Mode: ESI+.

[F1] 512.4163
495.3895 [187] [C26H55O8+ (loss of NH3)] 327.2018 [119] [C14H31O8+ (loss of C12H27N)] 301.2744 [75] 257.2478 [106] [C16H33O2+] 177.1123 [195] [C8H17O4+] 133.0861 [625] [C6H13O3+] 117.0911 [58] [C6H13O2+] 111.1171 [39] [C8H15+] 97.1014 [55] [C7H13+] 89.0599 [999] [C4H9O2+] 87.0443 [43] [C4H7O2+] 85.1014 [179] [C6H13+] 83.0857 [35] [C6H11+]
ID: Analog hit: Polidocanol | CCCCCCCCCCCCOCCOCCOCCOCCOCCOCCOCCOCCOCCO | [M+NH4]+ | delta -88.0524 | -C4H8O2. So [M+NH4]+ of C26H54O8. The formula is firmer than the structure. Eluted at 11.4 min.

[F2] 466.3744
466.3765 [41] [C24H52NO7+ (precursor)] 421.3537 [181] [C23H49O6+ (loss of CH3NO)] 399.2891 [69] 386.2957 [113] 277.1203 [152] 267.1448 [176] [C11H23O7+ (loss of C13H29N)] 247.1714 [33] 247.1468 [417] 239.1492 [622] [C10H23O6+] 203.1276 [36] 177.1131 [120] 171.1382 [69] [C10H19O2+] 161.0813 [34] 151.0968 [72] [C6H15O4+] 149.0238 [253] 139.1121 [62] [C9H15O+] 133.0862 [805] 125.0967 [72] [C8H13O+] 121.1009 [34] 117.0548 [464] [C5H9O3+] 109.1013 [36] 107.0858 [40] 97.1014 [119] [C7H13+] 95.0857 [107] [C7H11+] 89.0599 [999] 85.1014 [220] [C6H13+] 83.0858 [83] [C6H11+] 81.0702 [82] [C6H9+]
ID: Ion C24H52NO7+, likely [M+NH4]+ of C24H48O7; structure open. Estimated probability 0.94. Eluted at 11.3 min.

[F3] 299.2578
285.2424 [999] [C17H33O3+ (loss of CH2)] 267.2312 [249] [C17H31O2+ (loss of CH4O)] 249.2212 [516] [C17H29O+ (loss of CH6O2)] 239.2381 [209] [C16H31O+ (loss of C2H4O2)] 231.2113 [532] [C17H27+ (loss of CH8O3)] 221.2271 [243] [C16H29+ (loss of C2H6O3)] 175.1486 [165] 165.1276 [129] 161.1327 [200] [C12H17+ (loss of C6H18O3)] 151.1124 [190] [C10H15O+ (loss of C8H20O2)] 149.1328 [263] [C11H17+ (loss of C7H18O3)] 147.1172 [208] [C11H15+ (loss of C7H20O3)] 141.1275 [388] [C9H17O+ (loss of C9H18O2)] 137.1326 [189] [C10H17+ (loss of C8H18O3)] 135.1169 [253] [C10H15+ (loss of C8H20O3)] 133.1014 [274] [C10H13+ (loss of C8H22O3)] 127.1118 [280] [C8H15O+ (loss of C10H20O2)] 123.1169 [488] [C9H15+ (loss of C9H20O3)] 121.1014 [179] [C9H13+ (loss of C9H22O3)] 119.0856 [168] [C9H11+ (loss of C9H24O3)] 111.1170 [369] [C8H15+ (loss of C10H20O3)] 109.1014 [713] [C8H13+ (loss of C10H22O3)] 107.0860 [166] [C8H11+ (loss of C10H24O3)] 97.1014 [558] [C7H13+] 95.0857 [919] [C7H11+] 93.0702 [123] [C7H9+] 83.0858 [563] [C6H11+] 81.0702 [791] [C6H9+]
ID: Ion formula C18H35O3+; adduct and structure open. Estimated probability 0.99. Eluted at 11.1 min.

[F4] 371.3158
147.0654 [778] [C6H11O4+] 129.0547 [999] [C6H9O3+] 111.0442 [796] [C6H7O2+] 101.0598 [668] [C5H9O2+] 83.0492 [77] [C5H7O+]
ID: [M+H]+, C22H42O4, CCCCC(CC)COC(=O)CCCCC(=O)OCC(CC)CCCC, Di(2-ethylhexyl) adipate [level 2]. Eluted at 11.9 min.

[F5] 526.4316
509.4056 [172] [C27H57O8+ (loss of NH3)] 447.3465 [29] 327.2015 [132] [C14H31O8+ (loss of C13H29N)] 315.2885 [32] 283.1754 [30] 271.2636 [64] [C17H35O2+] 239.1487 [25] 221.1387 [33] 177.1125 [173] 133.0861 [550] 117.0912 [43] [C6H13O2+] 111.1169 [31] 99.1170 [23] 97.1014 [39] 89.0599 [999] 87.0442 [30] 85.1014 [156] [C6H13+] 83.0857 [29]
ID: Ion C27H60NO8+, likely [M+NH4]+ of C27H56O8; structure open. Class: Organooxygen compounds. Estimated probability 0.96. Eluted at 11.1 min.
Ranked candidates for C27H56O8 [M+NH4]+: CCCCCCCCCCCCCOCCOCCOCCOCCOCCOCCOCCO 0.19; CCCCCCCCCCCC(C)OCCOCCOCCOCCOCCOCCOCCO (in silico) 0.10; none of these 0.71

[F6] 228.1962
228.1967 [179] [C13H26NO2+ (precursor)] 211.1697 [107] [C13H23O2+ (loss of NH3)] 193.1591 [324] [C13H21O+ (loss of H2O + NH3)] 175.1485 [799] [C13H19+ (loss of 2 H2O + NH3)] 163.9654 [106] 151.1484 [126] [C11H19+ (loss of C2H7NO2)] 149.1330 [92] [C11H17+ (loss of C2H9NO2)] 147.1171 [111] [C11H15+ (loss of C2H11NO2)] 137.0964 [84] 135.1171 [65] [C10H15+ (loss of C3H11NO2)] 133.1016 [206] [C10H13+ (loss of C3H13NO2)] 123.1168 [79] [C9H15+ (loss of C4H11NO2)] 123.0807 [52] [C8H11O+ (loss of C5H15NO)] 121.1014 [62] [C9H13+ (loss of C4H13NO2)] 119.9753 [74] 119.0859 [164] [C9H11+ (loss of C4H15NO2)] 111.1170 [63] [C8H15+ (loss of C5H11NO2)] 111.0807 [98] [C7H11O+ (loss of C6H15NO)] 109.1014 [611] [C8H13+ (loss of C5H13NO2)] 107.0856 [58] [C8H11+ (loss of C5H15NO2)] 105.0702 [79] [C8H9+ (loss of C5H17NO2)] 97.1014 [281] [C7H13+ (loss of C6H13NO2)] 97.0651 [85] [C6H9O+ (loss of C7H17NO)] 95.0857 [999] [C7H11+ (loss of C6H15NO2)] 93.0702 [119] [C7H9+ (loss of C6H17NO2)] 85.0650 [53] [C5H9O+ (loss of C8H17NO)] 83.0858 [380] [C6H11+ (loss of C7H15NO2)] 81.0702 [383] [C6H9+ (loss of C7H17NO2)]
ID: Ion formula C13H26NO2+; adduct and structure open. Class: Fatty Acyls. Estimated probability 1.00. Eluted at 11.4 min.

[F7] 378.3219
361.2950 [65] [C20H41O5+ (loss of NH3)] 346.2462 [197] 343.3000 [31] 333.2987 [130] 179.0920 [461] [C7H15O5+ (loss of C13H29N)] 161.0809 [50] [C7H13O4+] 151.0968 [516] [C6H15O4+] 147.0654 [23] 143.0163 [128] 133.0861 [160] 119.0706 [60] [C5H11O3+] 117.0548 [999] [C5H9O3+] 107.0858 [20] 107.0705 [87] [C4H11O3+] 103.0757 [24] 103.0393 [22] 98.0008 [52] 97.1019 [21] 89.0599 [555] 87.0444 [122] [C4H7O2+] 85.1015 [185] [C6H13+]
ID: Ion C20H44NO5+, likely [M+NH4]+ of C20H40O5; structure open. Estimated probability 0.91. Eluted at 11.3 min.

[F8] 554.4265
554.4236 [183] [C28H60NO9+ (precursor)] 509.4061 [80] [C27H57O8+ (loss of CH3NO)] 447.3460 [33] 327.2018 [174] [C14H31O8+] 287.2591 [39] 273.0267 [82] 271.2618 [36] 205.1072 [43] [C9H17O5+] 196.9962 [44] 177.1119 [162] [C8H17O4+] 175.1112 [27] 149.0966 [29] 145.1016 [28] 135.0804 [37] 133.0862 [535] [C6H13O3+] 131.1064 [52] [C7H15O2+] 121.1015 [37] 117.0547 [145] [C5H9O3+] 113.1326 [37] 111.1172 [34] 109.1015 [80] [C8H13+] 97.1013 [43] [C7H13+] 95.0861 [27] 89.0599 [999] [C4H9O2+] 87.0444 [38] 85.1014 [277] [C6H13+] 83.0858 [50] [C6H11+] 81.0701 [81] [C6H9+]
ID: Ion C28H60NO9+, likely [M+NH4]+ of C28H56O9; structure open. Estimated probability 0.91. Eluted at 11.3 min.
Ranked candidates for C28H56O9 [M+NH4]+: CCCCCCCCCCCCCOCCOCCOCCOCCOCCOCCOCCOC=O (in silico) 0.14; none of these 0.86

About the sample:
Source given for the study: environmental samples
Acquired on: Q-Exactive
Preparation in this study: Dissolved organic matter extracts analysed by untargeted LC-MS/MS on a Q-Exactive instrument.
Method: Q-Exactive LC-MS/MS
Material: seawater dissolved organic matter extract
Project: DOM Scripps Pier - 02162016
Tags: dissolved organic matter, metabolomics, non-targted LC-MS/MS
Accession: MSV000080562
